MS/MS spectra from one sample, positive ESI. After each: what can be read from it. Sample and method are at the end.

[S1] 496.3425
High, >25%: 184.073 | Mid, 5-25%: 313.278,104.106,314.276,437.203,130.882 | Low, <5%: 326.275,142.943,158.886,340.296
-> Composition C24H51NO7P+; not identified further. Class: Glycerophospholipids. Elutes at 374 s.

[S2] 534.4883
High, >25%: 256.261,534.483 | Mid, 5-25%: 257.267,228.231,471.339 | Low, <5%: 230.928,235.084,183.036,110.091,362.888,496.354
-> Composition C32H65NNaO3+; not identified further. This ion alone may not settle the call. Elutes at 517 s.

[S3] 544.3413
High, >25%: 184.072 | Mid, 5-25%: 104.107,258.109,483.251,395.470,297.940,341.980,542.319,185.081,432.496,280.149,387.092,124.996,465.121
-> Composition C28H51NO7P+; not identified further. Class: Glycerophospholipids. Elutes at 355 s.

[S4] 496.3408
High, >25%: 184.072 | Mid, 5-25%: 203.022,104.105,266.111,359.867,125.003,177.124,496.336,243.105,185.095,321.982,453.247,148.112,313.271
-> Composition C24H51NO7P+; not identified further. Class: Glycerophospholipids. Elutes at 366 s.

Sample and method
Study organism: Bryozoan and Tunicates
Mass spectrometer: maXis
Study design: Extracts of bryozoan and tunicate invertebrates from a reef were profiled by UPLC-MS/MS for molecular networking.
Preparation in this study: Invertebrate extracts analysed by UPLC-MS/MS on a maXis instrument.
Material: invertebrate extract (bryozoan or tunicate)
Method: UPLC-MS/MS, maXis
Title: Moorea Reef Invertebrate Interactions UPLC MS/MS
